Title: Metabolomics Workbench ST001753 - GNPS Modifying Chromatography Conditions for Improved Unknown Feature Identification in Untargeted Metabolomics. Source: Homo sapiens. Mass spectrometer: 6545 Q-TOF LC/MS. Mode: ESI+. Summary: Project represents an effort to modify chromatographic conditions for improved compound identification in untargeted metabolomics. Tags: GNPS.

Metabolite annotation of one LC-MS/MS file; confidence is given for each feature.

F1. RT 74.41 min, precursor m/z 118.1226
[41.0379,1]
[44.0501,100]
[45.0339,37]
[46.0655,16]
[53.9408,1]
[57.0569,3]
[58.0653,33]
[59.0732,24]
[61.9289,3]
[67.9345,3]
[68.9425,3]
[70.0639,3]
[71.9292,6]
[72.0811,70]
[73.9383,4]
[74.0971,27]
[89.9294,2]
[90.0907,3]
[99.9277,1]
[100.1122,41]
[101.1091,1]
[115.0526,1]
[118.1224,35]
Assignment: [M+H]+, C6H15NO, CCN(CC)CCO, N,N-Diethylethanolamine [level 2]. (Organic nitrogen compounds > Organonitrogen compounds).
Peak assignments: m/z 44.0501 C2H6N+; m/z 45.0339 C2H5O+; m/z 46.0655 C2H8N+; m/z 58.0653 C3H8N+; m/z 72.0811 C4H10N+; m/z 74.0971 C4H12N+; m/z 100.1122 C6H14N+; m/z 118.1224 C6H16NO+ precursor

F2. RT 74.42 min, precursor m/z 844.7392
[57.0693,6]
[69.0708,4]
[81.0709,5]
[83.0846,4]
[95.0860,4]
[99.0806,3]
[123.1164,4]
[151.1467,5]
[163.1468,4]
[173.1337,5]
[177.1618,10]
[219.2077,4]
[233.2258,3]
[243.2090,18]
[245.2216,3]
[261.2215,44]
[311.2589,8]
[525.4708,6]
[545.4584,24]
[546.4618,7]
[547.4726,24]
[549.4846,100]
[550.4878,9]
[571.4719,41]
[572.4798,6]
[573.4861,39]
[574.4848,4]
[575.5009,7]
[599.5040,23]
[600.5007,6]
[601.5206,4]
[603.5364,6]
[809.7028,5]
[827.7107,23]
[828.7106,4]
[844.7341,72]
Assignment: Level 3: TG 50:4 | C53H94O6 | [M+NH4]+.
Peak assignments: m/z 57.0693 C4H9+; m/z 123.1164 C9H15+; m/z 163.1468 C12H19+; m/z 243.2090 C18H27+; m/z 261.2215 C18H29O+; m/z 311.2589 C19H35O3+; m/z 547.4726 C35H63O4+; m/z 549.4846 C35H65O4+; m/z 571.4719 C37H63O4+; m/z 573.4861 C37H65O4+; m/z 575.5009 C37H67O4+; m/z 599.5040 C39H67O4+; m/z 601.5206 C39H69O4+; m/z 603.5364 C39H71O4+; m/z 809.7028 C53H93O5+; m/z 827.7107 C53H95O6+; m/z 844.7341 C53H98NO6+ precursor

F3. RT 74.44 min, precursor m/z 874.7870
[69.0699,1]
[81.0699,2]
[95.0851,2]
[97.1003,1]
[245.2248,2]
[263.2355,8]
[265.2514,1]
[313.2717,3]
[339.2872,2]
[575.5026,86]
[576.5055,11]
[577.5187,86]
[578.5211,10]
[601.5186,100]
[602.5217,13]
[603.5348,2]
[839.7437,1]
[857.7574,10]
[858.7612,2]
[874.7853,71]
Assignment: [M+NH4]+ of TG 52:3, C55H100O6 (rule-based lipid annotation). Only the total of carbons and double bonds is known.
Peak assignments: m/z 263.2355 C18H31O+; m/z 575.5026 C37H67O4+; m/z 577.5187 C37H69O4+; m/z 601.5186 C39H69O4+; m/z 857.7574 C55H101O6+; m/z 874.7853 C55H104NO6+ precursor

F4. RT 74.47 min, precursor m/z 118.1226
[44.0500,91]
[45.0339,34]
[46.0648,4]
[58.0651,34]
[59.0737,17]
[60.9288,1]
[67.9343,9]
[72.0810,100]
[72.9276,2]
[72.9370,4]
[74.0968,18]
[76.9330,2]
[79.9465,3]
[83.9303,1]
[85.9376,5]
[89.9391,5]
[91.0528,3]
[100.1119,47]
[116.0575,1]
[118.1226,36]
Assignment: [M+H]+, C6H15NO, CCN(CC)CCO, N,N-Diethylethanolamine [level 2]. Class: Organonitrogen compounds.
Peak assignments: m/z 44.0500 C2H6N+; m/z 45.0339 C2H5O+; m/z 46.0648 C2H8N+; m/z 58.0651 C3H8N+; m/z 72.0810 C4H10N+; m/z 74.0968 C4H12N+; m/z 100.1119 C6H14N+; m/z 118.1226 C6H16NO+ precursor

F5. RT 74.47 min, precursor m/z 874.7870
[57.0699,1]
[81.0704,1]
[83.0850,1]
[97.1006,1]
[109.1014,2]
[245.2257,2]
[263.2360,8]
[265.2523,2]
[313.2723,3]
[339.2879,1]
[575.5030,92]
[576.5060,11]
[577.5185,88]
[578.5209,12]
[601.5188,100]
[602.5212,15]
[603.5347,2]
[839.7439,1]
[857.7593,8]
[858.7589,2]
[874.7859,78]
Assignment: triacylglycerol; TG 52:3; C55H100O6; [M+NH4]+. Sum composition; the individual chains are not resolved.
Peak assignments: m/z 263.2360 C18H31O+; m/z 575.5030 C37H67O4+; m/z 577.5185 C37H69O4+; m/z 601.5188 C39H69O4+; m/z 857.7593 C55H101O6+; m/z 874.7859 C55H104NO6+ precursor

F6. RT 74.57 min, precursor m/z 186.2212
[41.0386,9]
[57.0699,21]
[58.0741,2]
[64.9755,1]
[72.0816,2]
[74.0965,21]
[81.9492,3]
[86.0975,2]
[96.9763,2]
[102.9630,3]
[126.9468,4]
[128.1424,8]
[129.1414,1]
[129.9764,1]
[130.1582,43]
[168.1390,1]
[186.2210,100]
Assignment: Composition C12H28N+; not identified further. Class: Organonitrogen compounds. (p = 1.00).
Peak assignments: m/z 41.0386 C3H5+; m/z 57.0699 C4H9+; m/z 72.0816 C4H10N+; m/z 74.0965 C4H12N+; m/z 128.1424 C8H18N+; m/z 130.1582 C8H20N+; m/z 186.2210 C12H28N+ precursor

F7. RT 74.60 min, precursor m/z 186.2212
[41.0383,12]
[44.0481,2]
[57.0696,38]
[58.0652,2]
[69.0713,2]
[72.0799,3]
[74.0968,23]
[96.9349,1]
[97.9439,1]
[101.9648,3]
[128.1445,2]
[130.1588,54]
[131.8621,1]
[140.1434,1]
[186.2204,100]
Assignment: Composition C12H28N+; not identified further. Class: Organonitrogen compounds. (p = 1.00).
Peak assignments: m/z 41.0383 C3H5+; m/z 57.0696 C4H9+; m/z 72.0799 C4H10N+; m/z 74.0968 C4H12N+; m/z 130.1588 C8H20N+; m/z 186.2204 C12H28N+ precursor

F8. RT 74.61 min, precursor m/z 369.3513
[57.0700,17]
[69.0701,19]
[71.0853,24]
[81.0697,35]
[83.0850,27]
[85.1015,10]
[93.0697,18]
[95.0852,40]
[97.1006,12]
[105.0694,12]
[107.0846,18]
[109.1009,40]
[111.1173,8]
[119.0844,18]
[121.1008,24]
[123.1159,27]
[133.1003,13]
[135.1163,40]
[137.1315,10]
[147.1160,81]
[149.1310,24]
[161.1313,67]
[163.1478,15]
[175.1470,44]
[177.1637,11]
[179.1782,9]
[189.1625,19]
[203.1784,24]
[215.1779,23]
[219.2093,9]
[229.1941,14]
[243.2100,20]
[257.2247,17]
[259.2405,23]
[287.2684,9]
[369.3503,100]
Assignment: Composition C27H45+; not identified further. Class: Steroids and steroid derivatives. (p = 1.00).
Peak assignments: m/z 57.0700 C4H9+; m/z 69.0701 C5H9+; m/z 71.0853 C5H11+; m/z 81.0697 C6H9+; m/z 83.0850 C6H11+; m/z 85.1015 C6H13+; m/z 93.0697 C7H9+; m/z 95.0852 C7H11+; m/z 97.1006 C7H13+; m/z 105.0694 C8H9+; m/z 107.0846 C8H11+; m/z 109.1009 C8H13+; m/z 111.1173 C8H15+; m/z 119.0844 C9H11+; m/z 121.1008 C9H13+; m/z 123.1159 C9H15+; m/z 133.1003 C10H13+; m/z 135.1163 C10H15+; m/z 137.1315 C10H17+; m/z 147.1160 C11H15+; m/z 161.1313 C12H17+; m/z 163.1478 C12H19+; m/z 175.1470 C13H19+; m/z 177.1637 C13H21+; m/z 179.1782 C13H23+; m/z 189.1625 C14H21+; m/z 203.1784 C15H23+; m/z 215.1779 C16H23+; m/z 219.2093 C16H27+; m/z 229.1941 C17H25+; m/z 243.2100 C18H27+; m/z 257.2247 C19H29+; m/z 259.2405 C19H31+; m/z 369.3503 C27H45+ precursor

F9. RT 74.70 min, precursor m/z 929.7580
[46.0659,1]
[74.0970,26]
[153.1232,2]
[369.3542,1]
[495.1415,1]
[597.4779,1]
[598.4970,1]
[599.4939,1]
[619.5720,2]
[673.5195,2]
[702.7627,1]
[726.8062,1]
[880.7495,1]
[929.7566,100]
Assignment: Not annotated.

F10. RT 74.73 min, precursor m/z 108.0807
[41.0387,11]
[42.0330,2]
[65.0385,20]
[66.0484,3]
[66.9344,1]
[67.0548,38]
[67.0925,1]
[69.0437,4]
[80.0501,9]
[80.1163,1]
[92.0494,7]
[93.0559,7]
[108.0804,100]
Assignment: C7H9N, seen as [M+H]+. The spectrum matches 2,6-Dimethylpyridine, Cc1cccc(C)n1 (MSI level 2). Isomers are not excluded. Belongs to Organoheterocyclic compounds / Pyridines and derivatives.
Peak assignments: m/z 41.0387 C3H5+; m/z 42.0330 C2H4N+; m/z 65.0385 C5H5+; m/z 67.0548 C5H7+; m/z 80.0501 C5H6N+; m/z 92.0494 C6H6N+; m/z 108.0804 C7H10N+ precursor

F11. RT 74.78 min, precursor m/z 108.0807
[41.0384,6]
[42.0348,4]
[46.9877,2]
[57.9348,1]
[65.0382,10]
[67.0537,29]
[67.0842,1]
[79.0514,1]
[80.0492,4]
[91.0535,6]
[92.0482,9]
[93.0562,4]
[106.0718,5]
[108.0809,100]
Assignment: Composition C7H10N+; not identified further. Class: Pyridines and derivatives. (p = 1.00).
Peak assignments: m/z 41.0384 C3H5+; m/z 65.0382 C5H5+; m/z 67.0537 C5H7+; m/z 80.0492 C5H6N+; m/z 91.0535 C7H7+; m/z 93.0562 C6H7N+•; m/z 108.0809 C7H10N+ precursor

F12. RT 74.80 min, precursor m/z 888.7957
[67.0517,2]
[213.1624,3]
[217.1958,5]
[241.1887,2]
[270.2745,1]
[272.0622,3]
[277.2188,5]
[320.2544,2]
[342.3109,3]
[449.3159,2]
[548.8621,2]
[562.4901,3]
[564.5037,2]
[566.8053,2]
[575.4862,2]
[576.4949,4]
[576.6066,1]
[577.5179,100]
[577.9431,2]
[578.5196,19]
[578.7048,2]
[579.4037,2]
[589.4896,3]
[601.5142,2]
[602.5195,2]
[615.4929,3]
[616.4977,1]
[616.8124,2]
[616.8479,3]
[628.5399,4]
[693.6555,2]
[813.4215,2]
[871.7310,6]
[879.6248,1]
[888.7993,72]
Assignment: No confident match or formula.

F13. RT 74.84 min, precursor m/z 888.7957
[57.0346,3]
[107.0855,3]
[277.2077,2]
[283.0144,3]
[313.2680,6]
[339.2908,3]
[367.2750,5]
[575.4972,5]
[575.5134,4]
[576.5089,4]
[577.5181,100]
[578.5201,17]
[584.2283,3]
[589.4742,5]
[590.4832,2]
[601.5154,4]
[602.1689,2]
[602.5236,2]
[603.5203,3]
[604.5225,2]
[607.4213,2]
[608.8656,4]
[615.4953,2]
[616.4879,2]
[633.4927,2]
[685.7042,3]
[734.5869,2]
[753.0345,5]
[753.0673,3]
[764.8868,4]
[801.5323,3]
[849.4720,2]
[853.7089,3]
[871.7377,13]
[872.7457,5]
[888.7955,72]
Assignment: No annotation.

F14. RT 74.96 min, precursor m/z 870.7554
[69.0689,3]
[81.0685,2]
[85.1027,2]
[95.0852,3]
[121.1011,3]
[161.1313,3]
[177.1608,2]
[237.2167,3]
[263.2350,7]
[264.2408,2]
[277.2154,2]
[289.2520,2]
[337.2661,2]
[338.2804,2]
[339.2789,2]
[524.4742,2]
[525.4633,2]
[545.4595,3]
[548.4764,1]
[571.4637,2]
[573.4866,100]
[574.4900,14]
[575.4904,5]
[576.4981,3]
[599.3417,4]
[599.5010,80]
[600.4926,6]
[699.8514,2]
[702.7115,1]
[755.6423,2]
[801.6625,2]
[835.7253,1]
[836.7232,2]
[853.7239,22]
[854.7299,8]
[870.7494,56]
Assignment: Lipid: TG 52:5 (C55H96O6, [M+NH4]+). Only the total of carbons and double bonds is known.
Peak assignments: m/z 263.2350 C18H31O+; m/z 573.4866 C37H65O4+; m/z 599.5010 C39H67O4+; m/z 853.7239 C55H97O6+; m/z 870.7494 C55H100NO6+ precursor

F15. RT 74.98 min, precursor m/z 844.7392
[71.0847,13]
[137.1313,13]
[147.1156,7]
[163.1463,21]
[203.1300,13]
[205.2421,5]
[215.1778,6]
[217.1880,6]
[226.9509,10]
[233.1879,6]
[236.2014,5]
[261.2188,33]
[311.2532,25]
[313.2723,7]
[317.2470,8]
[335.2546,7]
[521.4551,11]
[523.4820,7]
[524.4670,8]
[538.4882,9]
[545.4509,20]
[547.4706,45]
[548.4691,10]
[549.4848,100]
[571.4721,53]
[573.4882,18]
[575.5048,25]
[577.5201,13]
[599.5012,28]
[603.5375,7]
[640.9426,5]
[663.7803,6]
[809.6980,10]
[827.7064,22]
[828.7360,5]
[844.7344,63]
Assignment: Level 3: TG 50:4 | C53H94O6 | [M+NH4]+.
Peak assignments: m/z 71.0847 C5H11+; m/z 137.1313 C10H17+; m/z 147.1156 C11H15+; m/z 203.1300 C13H17NO+•; m/z 236.2014 C15H26NO+; m/z 313.2723 C19H37O3+; m/z 317.2470 C21H33O2+; m/z 521.4551 C33H61O4+; m/z 524.4670 C32H62NO4+; m/z 547.4706 C35H63O4+; m/z 549.4848 C35H65O4+; m/z 571.4721 C37H63O4+; m/z 573.4882 C37H65O4+; m/z 575.5048 C37H67O4+; m/z 577.5201 C37H69O4+; m/z 599.5012 C39H67O4+; m/z 809.6980 C53H93O5+; m/z 827.7064 C53H95O6+; m/z 844.7344 C53H98NO6+ precursor

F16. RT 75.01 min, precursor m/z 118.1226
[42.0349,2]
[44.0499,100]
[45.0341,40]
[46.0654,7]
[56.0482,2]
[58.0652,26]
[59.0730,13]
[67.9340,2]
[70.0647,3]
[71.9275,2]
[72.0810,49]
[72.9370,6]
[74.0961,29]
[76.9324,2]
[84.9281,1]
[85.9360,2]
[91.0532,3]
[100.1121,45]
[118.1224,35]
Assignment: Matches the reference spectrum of N,N-Diethylethanolamine. Formula C6H15NO, ion [M+H]+, structure C(O)CN(CC)CC. Belongs to Organic nitrogen compounds > Organonitrogen compounds.
Peak assignments: m/z 44.0499 C2H6N+; m/z 45.0341 C2H5O+; m/z 46.0654 C2H8N+; m/z 58.0652 C3H8N+; m/z 70.0647 C4H8N+; m/z 72.0810 C4H10N+; m/z 74.0961 C4H12N+; m/z 100.1121 C6H14N+; m/z 118.1224 C6H16NO+ precursor

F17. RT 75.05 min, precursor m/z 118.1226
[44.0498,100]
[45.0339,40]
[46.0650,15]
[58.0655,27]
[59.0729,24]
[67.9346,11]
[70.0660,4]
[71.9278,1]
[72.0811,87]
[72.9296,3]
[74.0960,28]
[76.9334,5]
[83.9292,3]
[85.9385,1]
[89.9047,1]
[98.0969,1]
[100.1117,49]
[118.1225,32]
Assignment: Neutral formula C6H15NO ([M+H]+); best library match N,N-Diethylethanolamine, SMILES CCN(CC)CCO. Belongs to Organic nitrogen compounds > Organonitrogen compounds.
Peak assignments: m/z 44.0498 C2H6N+; m/z 45.0339 C2H5O+; m/z 46.0650 C2H8N+; m/z 58.0655 C3H8N+; m/z 72.0811 C4H10N+; m/z 74.0960 C4H12N+; m/z 100.1117 C6H14N+; m/z 118.1225 C6H16NO+ precursor

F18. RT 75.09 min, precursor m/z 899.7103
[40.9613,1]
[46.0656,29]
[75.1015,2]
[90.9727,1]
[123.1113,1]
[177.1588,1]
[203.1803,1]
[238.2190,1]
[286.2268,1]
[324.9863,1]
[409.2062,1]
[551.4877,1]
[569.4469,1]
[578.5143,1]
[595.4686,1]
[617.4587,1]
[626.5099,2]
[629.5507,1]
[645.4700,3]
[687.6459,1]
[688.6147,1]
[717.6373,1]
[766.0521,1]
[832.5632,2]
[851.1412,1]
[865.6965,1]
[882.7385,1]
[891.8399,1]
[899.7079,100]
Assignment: Unknown.
